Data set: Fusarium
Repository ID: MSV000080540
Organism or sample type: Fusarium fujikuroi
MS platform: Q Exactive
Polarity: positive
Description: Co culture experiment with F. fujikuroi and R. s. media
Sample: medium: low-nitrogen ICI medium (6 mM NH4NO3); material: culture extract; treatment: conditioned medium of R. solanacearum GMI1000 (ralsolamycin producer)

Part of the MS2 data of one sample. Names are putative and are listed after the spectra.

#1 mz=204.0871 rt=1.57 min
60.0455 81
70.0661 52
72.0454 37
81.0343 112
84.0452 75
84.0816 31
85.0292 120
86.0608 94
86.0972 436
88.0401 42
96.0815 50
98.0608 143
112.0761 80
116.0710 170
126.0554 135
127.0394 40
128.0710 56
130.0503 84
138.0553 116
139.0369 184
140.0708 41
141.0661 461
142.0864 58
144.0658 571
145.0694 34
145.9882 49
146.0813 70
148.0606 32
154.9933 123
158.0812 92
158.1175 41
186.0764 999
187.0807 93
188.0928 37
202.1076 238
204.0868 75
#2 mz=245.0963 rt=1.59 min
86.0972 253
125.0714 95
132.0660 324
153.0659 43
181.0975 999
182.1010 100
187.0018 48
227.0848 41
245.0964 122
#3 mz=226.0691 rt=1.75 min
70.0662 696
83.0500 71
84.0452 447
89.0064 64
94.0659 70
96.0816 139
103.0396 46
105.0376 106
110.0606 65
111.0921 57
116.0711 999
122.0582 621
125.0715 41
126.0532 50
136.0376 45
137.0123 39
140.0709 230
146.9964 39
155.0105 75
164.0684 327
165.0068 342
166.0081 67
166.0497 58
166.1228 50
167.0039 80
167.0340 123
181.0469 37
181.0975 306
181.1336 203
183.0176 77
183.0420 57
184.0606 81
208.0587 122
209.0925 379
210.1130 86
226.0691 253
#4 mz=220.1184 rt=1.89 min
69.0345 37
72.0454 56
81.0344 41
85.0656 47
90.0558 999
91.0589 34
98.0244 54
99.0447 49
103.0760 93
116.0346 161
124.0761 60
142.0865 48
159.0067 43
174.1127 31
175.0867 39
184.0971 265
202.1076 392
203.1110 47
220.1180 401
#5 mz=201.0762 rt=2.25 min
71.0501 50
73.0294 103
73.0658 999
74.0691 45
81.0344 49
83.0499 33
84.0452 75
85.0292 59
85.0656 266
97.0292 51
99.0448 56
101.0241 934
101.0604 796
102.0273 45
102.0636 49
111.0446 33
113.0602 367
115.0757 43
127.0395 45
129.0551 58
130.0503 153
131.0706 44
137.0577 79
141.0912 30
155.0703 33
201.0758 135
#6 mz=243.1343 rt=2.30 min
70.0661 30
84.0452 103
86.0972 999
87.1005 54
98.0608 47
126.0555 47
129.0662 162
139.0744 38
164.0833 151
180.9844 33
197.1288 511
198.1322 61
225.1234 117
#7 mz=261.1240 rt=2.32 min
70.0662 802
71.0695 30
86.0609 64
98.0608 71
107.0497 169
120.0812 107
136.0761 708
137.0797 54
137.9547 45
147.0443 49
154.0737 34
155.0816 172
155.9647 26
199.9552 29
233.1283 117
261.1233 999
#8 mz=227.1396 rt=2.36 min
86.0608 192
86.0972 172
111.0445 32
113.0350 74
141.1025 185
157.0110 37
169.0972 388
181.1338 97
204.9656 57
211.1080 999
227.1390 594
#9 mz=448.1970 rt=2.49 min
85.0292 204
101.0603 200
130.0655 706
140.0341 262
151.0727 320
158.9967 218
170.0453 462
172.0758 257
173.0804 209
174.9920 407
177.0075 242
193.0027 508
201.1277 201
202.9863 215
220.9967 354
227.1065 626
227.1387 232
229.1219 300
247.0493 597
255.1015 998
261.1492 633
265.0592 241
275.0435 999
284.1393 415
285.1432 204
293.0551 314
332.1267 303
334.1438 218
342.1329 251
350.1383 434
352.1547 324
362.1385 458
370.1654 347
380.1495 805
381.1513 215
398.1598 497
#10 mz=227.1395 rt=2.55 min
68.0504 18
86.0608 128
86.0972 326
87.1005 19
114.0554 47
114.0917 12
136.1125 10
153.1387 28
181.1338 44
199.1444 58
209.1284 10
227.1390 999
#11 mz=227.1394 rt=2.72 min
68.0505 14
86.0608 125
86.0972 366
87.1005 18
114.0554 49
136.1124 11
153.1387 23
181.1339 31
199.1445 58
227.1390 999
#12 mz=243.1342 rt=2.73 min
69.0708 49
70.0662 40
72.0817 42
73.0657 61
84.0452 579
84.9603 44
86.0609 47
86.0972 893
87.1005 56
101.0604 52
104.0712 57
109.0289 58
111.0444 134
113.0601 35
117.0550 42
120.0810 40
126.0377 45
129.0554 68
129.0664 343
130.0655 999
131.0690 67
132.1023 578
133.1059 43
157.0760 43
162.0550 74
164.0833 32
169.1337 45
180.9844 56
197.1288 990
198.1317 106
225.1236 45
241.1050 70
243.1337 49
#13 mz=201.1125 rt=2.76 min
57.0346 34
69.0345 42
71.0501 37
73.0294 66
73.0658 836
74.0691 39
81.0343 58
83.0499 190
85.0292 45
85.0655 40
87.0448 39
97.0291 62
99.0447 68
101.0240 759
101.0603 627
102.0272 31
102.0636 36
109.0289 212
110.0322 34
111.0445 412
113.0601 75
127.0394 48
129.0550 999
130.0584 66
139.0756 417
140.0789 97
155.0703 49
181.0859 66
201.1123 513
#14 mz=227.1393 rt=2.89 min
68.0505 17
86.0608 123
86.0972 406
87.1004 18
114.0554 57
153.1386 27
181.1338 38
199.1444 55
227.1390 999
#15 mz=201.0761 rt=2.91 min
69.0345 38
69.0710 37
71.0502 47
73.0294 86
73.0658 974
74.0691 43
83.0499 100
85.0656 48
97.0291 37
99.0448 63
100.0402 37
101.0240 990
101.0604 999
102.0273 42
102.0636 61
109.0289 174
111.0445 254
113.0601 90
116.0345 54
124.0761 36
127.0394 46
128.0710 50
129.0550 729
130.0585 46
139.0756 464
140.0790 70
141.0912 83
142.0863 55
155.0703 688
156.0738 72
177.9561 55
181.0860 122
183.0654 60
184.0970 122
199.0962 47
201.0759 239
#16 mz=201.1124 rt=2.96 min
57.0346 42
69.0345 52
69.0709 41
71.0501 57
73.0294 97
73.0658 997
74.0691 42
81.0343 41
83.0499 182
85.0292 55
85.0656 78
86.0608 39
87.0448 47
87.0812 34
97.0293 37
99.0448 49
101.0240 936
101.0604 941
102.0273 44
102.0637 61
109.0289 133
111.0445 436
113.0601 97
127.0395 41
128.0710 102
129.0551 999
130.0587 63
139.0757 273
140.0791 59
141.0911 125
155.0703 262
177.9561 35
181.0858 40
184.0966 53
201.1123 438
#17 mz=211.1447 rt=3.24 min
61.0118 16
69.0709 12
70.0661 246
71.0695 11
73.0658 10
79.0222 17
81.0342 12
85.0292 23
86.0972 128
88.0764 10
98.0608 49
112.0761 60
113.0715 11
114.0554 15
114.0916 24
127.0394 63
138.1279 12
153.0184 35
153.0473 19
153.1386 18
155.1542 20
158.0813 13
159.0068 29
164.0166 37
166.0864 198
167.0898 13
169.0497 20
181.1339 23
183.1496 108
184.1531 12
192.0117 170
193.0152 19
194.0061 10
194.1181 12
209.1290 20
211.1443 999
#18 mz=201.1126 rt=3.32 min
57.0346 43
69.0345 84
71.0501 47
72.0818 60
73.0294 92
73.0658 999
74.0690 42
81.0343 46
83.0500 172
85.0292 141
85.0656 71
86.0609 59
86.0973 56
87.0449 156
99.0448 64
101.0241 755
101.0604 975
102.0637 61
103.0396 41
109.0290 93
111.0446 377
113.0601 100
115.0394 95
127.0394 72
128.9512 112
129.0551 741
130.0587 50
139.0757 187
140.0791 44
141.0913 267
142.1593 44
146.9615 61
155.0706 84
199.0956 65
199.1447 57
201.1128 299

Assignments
1 (204.0871): The ion is C8H14NO5+.
Peak formulas, by exact mass: 60.0455: C2H6NO+; 70.0661: C4H8N+; 81.0343: C5H5O+; 84.0452: C4H6NO+; 85.0292: C4H5O2+; 86.0608: C4H8NO+; 86.0972: C5H12N+; 88.0401: C3H6NO2+; 96.0815: C6H10N+; 98.0608: C5H8NO+; 112.0761: C6H10NO+ (loss of C2H4O4); 116.0710: C5H10NO2+ (loss of C3H4O3); 126.0554: C6H8NO2+ (loss of C2H6O3); 127.0394: C6H7O3+ (loss of C2H7NO2); 128.0710: C6H10NO2+ (loss of C2H4O3); 130.0503: C5H8NO3+ (loss of C3H6O2); 138.0553: C7H8NO2+ (loss of CH6O3); 140.0708: C7H10NO2+ (loss of CH2O2 + H2O); 142.0864: C7H12NO2+ (loss of CH2O3); 144.0658: C6H10NO3+ (loss of C2H4O2); 146.0813: C6H12NO3+ (loss of C2H2O2); 158.0812: C7H12NO3+ (loss of CH2O2); 186.0764: C8H12NO4+ (loss of H2O); 204.0868: precursor
2 (245.0963): Likely formula C10H16N2O3S ([M+H]+, ion C10H17N2O3S+). (p = 0.98).
Peak formulas, by exact mass: 86.0972: C5H12N+; 125.0714: C6H9N2O+; 132.0660: C5H10NO3+; 153.0659: C7H9N2O2+ (loss of C3H8OS); 181.0975: C9H13N2O2+ (loss of CH4OS); 227.0848: C10H15N2O2S+ (loss of H2O); 245.0964: precursor
Structure candidates for C10H16N2O3S [M+H]+, most likely first: Cyclo(L-Pro-OMet), C[S+]([O-])CCC1NC(=O)C2CCCN2C1=O: 50%; none of these: 50%
3 (226.0691): The ion is C8H13NNaO5+. This ion alone may not settle the call.
Peak formulas, by exact mass: 70.0662: C4H8N+; 83.0500: C5H7O+; 84.0452: C4H6NO+; 94.0659: C6H8N+; 96.0816: C6H10N+; 103.0396: C4H7O3+; 110.0606: C6H8NO+; 116.0711: C5H10NO2+; 122.0582: C5H9NNaO+; 126.0532: C4H9NNaO2+; 136.0376: C5H7NNaO2+ (loss of C3H6O3); 140.0709: C7H10NO2+ (loss of CH3NaO3); 164.0684: C7H11NNaO2+ (loss of CH2O3); 166.0497: C8H8NO3+ (loss of H5NaO2); 167.0340: C8H7O4+ (loss of H6NNaO); 184.0606: C8H10NO4+ (loss of H3NaO); 208.0587: C8H11NNaO4+ (loss of H2O); 226.0691: precursor
4 (220.1184): Level 2: pantothenic acid | C9H17NO5 | [M+H]+ | C(CC(=O)O)NC(=O)C(O)C(C)(C)CO.
Peak formulas, by exact mass: 72.0454: C3H6NO+; 85.0656: C5H9O+; 90.0558: C3H8NO2+; 98.0244: C4H4NO2+; 103.0760: C5H11O2+; 116.0346: C4H6NO3+; 124.0761: C7H10NO+ (loss of C2H8O4); 142.0865: C7H12NO2+ (loss of C2H6O3); 174.1127: C8H16NO3+ (loss of CH2O2); 184.0971: C9H14NO3+ (loss of 2 H2O); 202.1076: C9H16NO4+ (loss of H2O); 220.1180: precursor
5 (201.0762): The ion is C9H13O5+. May be an in-source fragment.
Peak formulas, by exact mass: 71.0501: C4H7O+; 73.0294: C3H5O2+; 73.0658: C4H9O+; 81.0344: C5H5O+; 85.0292: C4H5O2+; 85.0656: C5H9O+; 97.0292: C5H5O2+; 99.0448: C5H7O2+; 101.0241: C4H5O3+; 101.0604: C5H9O2+; 113.0602: C6H9O2+ (loss of C3H4O3); 115.0757: C6H11O2+ (loss of C3H2O3); 127.0395: C6H7O3+ (loss of C3H6O2); 129.0551: C6H9O3+ (loss of C3H4O2); 131.0706: C6H11O3+ (loss of C3H2O2); 201.0758: precursor
6 (243.1343): Likely formula C11H18N2O4 ([M+H]+, ion C11H19N2O4+). (p = 0.80).
Peak formulas, by exact mass: 84.0452: C4H6NO+; 86.0972: C5H12N+; 98.0608: C5H8NO+; 126.0555: C6H8NO2+; 129.0662: C5H9N2O2+; 164.0833: C10H12O2+•; 197.1288: C10H17N2O2+ (loss of CH2O2); 225.1234: C11H17N2O3+ (loss of H2O)
Structure candidates for C11H18N2O4 [M+H]+, most likely first: 3-(5-butan-2-yl-3,6-dioxopiperazin-2-yl)propanoic acid, CCC(C)C1NC(=O)C(CCC(=O)O)NC1=O: 7%; PyroglutamylIsoleucine, CCC(C)C(NC(=O)C1CCC(=O)N1)C(=O)O: 6%; Pyroglutamylleucine, CC(C)CC(NC(=O)C1CCC(=O)N1)C(=O)O: 5%; none of these: 82%
7 (261.1240): [M+H]+, C14H16N2O3, O=C1C(Cc2ccc(O)cc2)N=C(O)C2CCCN12, cyclo(tyrosyl-prolyl) [level 2].
Peak formulas, by exact mass: 70.0662: C4H8N+ pyrrolinium (proline/pyrrolidine immonium); 98.0608: C5H8NO+; 107.0497: C7H7O+ hydroxybenzyl; 136.0761: C8H10NO+ tyrosine immonium; 147.0443: C9H7O2+; 155.0816: C7H11N2O2+; 233.1283: C13H17N2O2+ (loss of CO); 261.1233: precursor
8 (227.1396): Likely formula C11H18N2O3 ([M+H]+, ion C11H19N2O3+). Likely class: Carboxylic acids and derivatives.
Peak formulas, by exact mass: 86.0608: C4H8NO+; 86.0972: C5H12N+; 113.0350: C4H5N2O2+; 141.1025: C7H13N2O+ (loss of C4H6O2); 169.0972: C8H13N2O2+ (loss of C3H6O); 181.1338: C10H17N2O+ (loss of CH2O2); 211.1080: C10H15N2O3+ (loss of CH4); 227.1390: precursor
9 (448.1970): Likely formula C23H29NO8 ([M+H]+, ion C23H30NO8+). Likely class: Prenol lipids.
Peak formulas, by exact mass: 85.0292: C4H5O2+; 101.0603: C5H9O2+; 130.0655: C9H8N+; 140.0341: C6H6NO3+; 170.0453: C7H8NO4+; 172.0758: C11H10NO+; 173.0804: C8H13O4+; 201.1277: C14H17O+; 227.1065: C15H15O2+; 229.1219: C15H17O2+; 247.0493: C12H9NO5+•; 255.1015: C16H15O3+; 261.1492: C16H21O3+; 265.0592: C12H11NO6+•; 275.0435: C13H9NO6+•; 293.0551: C13H11NO7+•; 332.1267: C18H20O6+•; 334.1438: C21H20NO3+; 342.1329: C19H20NO5+; 350.1383: C21H20NO4+ (loss of C2H10O4); 352.1547: C21H22NO4+ (loss of C2H8O4); 362.1385: C22H20NO4+ (loss of CH10O4); 370.1654: C21H24NO5+ (loss of C2H6O3); 380.1495: C22H22NO5+ (loss of CH8O3); 398.1598: C22H24NO6+ (loss of CH6O2)
10 (227.1395): The ion is C11H19N2O3+. Likely class: Carboxylic acids and derivatives.
Peak formulas, by exact mass: 68.0504: C4H6N+; 86.0608: C4H8NO+; 86.0972: C5H12N+; 114.0554: C5H8NO2+; 153.1387: C9H17N2+ (loss of C2H2O3); 181.1338: C10H17N2O+ (loss of CH2O2); 199.1444: C10H19N2O2+ (loss of CO); 227.1390: precursor
11 (227.1394): The ion is C11H19N2O3+. Likely class: Carboxylic acids and derivatives. (p = 1.00).
Peak formulas, by exact mass: 86.0608: C4H8NO+; 86.0972: C5H12N+; 114.0554: C5H8NO2+; 153.1387: C9H17N2+ (loss of C2H2O3); 181.1339: C10H17N2O+ (loss of CH2O2); 199.1445: C10H19N2O2+ (loss of CO); 227.1390: precursor
12 (243.1342): The ion is C11H19N2O4+. (p = 1.00).
Peak formulas, by exact mass: 69.0708: C5H9+; 70.0662: C4H8N+; 72.0817: C4H10N+; 73.0657: C4H9O+; 84.0452: C4H6NO+; 86.0609: C4H8NO+; 86.0972: C5H12N+; 101.0604: C5H9O2+; 104.0712: C4H10NO2+; 109.0289: C6H5O2+; 111.0444: C6H7O2+; 117.0550: C5H9O3+; 120.0810: C8H10N+; 129.0554: C6H9O3+; 129.0664: C5H9N2O2+; 130.0655: C9H8N+; 132.1023: C6H14NO2+; 157.0760: C10H9N2+ (loss of CH10O4); 162.0550: C9H8NO2+ (loss of C2H11NO2); 169.1337: C9H17N2O+ (loss of C2H2O3); 197.1288: C10H17N2O2+ (loss of CH2O2); 225.1236: C11H17N2O3+ (loss of H2O); 243.1337: precursor
13 (201.1125): The ion is C10H17O4+. (p = 0.97).
Peak formulas, by exact mass: 69.0345: C4H5O+; 73.0294: C3H5O2+; 73.0658: C4H9O+; 81.0343: C5H5O+; 83.0499: C5H7O+; 85.0292: C4H5O2+; 97.0291: C5H5O2+; 99.0447: C5H7O2+; 101.0240: C4H5O3+; 101.0603: C5H9O2+; 109.0289: C6H5O2+ (loss of C4H12O2); 111.0445: C6H7O2+ (loss of C4H10O2); 113.0601: C6H9O2+ (loss of C4H8O2); 127.0394: C6H7O3+ (loss of C4H10O); 129.0550: C6H9O3+ (loss of C4H8O); 139.0756: C8H11O2+ (loss of C2H6O2); 155.0703: C8H11O3+ (loss of C2H6O); 201.1123: precursor
14 (227.1393): The ion is C11H19N2O3+. Likely class: Carboxylic acids and derivatives.
Peak formulas, by exact mass: 68.0505: C4H6N+; 86.0608: C4H8NO+; 86.0972: C5H12N+; 114.0554: C5H8NO2+; 153.1386: C9H17N2+ (loss of C2H2O3); 181.1338: C10H17N2O+ (loss of CH2O2); 199.1444: C10H19N2O2+ (loss of CO); 227.1390: precursor
15 (201.0761): Ion formula probably C9H13O5+.
Peak formulas, by exact mass: 71.0502: C4H7O+; 73.0294: C3H5O2+; 73.0658: C4H9O+; 83.0499: C5H7O+; 85.0656: C5H9O+; 99.0448: C5H7O2+; 101.0240: C4H5O3+; 101.0604: C5H9O2+; 109.0289: C6H5O2+ (loss of C3H8O3); 111.0445: C6H7O2+ (loss of C3H6O3); 113.0601: C6H9O2+ (loss of C3H4O3); 127.0394: C6H7O3+ (loss of C3H6O2); 129.0550: C6H9O3+ (loss of C3H4O2); 139.0756: C8H11O2+ (loss of CH2O3); 155.0703: C8H11O3+ (loss of CH2O2); 183.0654: C9H11O4+ (loss of H2O); 201.0759: precursor
16 (201.1124): The ion is C10H17O4+.
Peak formulas, by exact mass: 57.0346: C3H5O+; 69.0345: C4H5O+; 69.0709: C5H9+; 71.0501: C4H7O+; 73.0294: C3H5O2+; 73.0658: C4H9O+; 81.0343: C5H5O+; 83.0499: C5H7O+; 85.0292: C4H5O2+; 85.0656: C5H9O+; 87.0448: C4H7O2+; 99.0448: C5H7O2+; 101.0240: C4H5O3+; 101.0604: C5H9O2+; 109.0289: C6H5O2+ (loss of C4H12O2); 111.0445: C6H7O2+ (loss of C4H10O2); 113.0601: C6H9O2+ (loss of C4H8O2); 127.0395: C6H7O3+ (loss of C4H10O); 129.0551: C6H9O3+ (loss of C4H8O); 139.0757: C8H11O2+ (loss of C2H6O2); 141.0911: C8H13O2+ (loss of C2H4O2); 155.0703: C8H11O3+ (loss of C2H6O); 201.1123: precursor
17 (211.1447): The ion is C11H19N2O2+.
Peak formulas, by exact mass: 69.0709: C5H9+; 70.0661: C4H8N+; 73.0658: C4H9O+; 81.0342: C5H5O+; 85.0292: C4H5O2+; 86.0972: C5H12N+; 98.0608: C5H8NO+; 112.0761: C6H10NO+ (loss of C5H9NO); 113.0715: C5H9N2O+ (loss of C6H10O); 114.0554: C5H8NO2+ (loss of C6H11N); 114.0916: C6H12NO+ (loss of C5H7NO); 138.1279: C9H16N+ (loss of C2H3NO2); 153.1386: C9H17N2+ (loss of C2H2O2); 155.1542: C9H19N2+ (loss of C2O2); 166.0864: C9H12NO2+ (loss of C2H7N); 181.1339: C10H17N2O+ (loss of CH2O); 183.1496: C10H19N2O+ (loss of CO); 194.1181: C11H16NO2+ (loss of NH3); 211.1443: precursor
Structure candidates for C11H18N2O2 [M+H]+, most likely first: Cyclo(proline-leucine), CC(C)CC1NC(=O)C2CCCN2C1=O: 34%; none of these: 66%
18 (201.1126): The ion is C10H17O4+. (p = 0.97).
Peak formulas, by exact mass: 57.0346: C3H5O+; 69.0345: C4H5O+; 71.0501: C4H7O+; 73.0294: C3H5O2+; 73.0658: C4H9O+; 81.0343: C5H5O+; 83.0500: C5H7O+; 85.0292: C4H5O2+; 85.0656: C5H9O+; 87.0449: C4H7O2+; 99.0448: C5H7O2+; 101.0241: C4H5O3+; 101.0604: C5H9O2+; 103.0396: C4H7O3+ (loss of C6H10O); 109.0290: C6H5O2+ (loss of C4H12O2); 111.0446: C6H7O2+ (loss of C4H10O2); 113.0601: C6H9O2+ (loss of C4H8O2); 115.0394: C5H7O3+ (loss of C5H10O); 127.0394: C6H7O3+ (loss of C4H10O); 129.0551: C6H9O3+ (loss of C4H8O); 139.0757: C8H11O2+ (loss of C2H6O2); 141.0913: C8H13O2+ (loss of C2H4O2); 155.0706: C8H11O3+ (loss of C2H6O); 201.1128: precursor
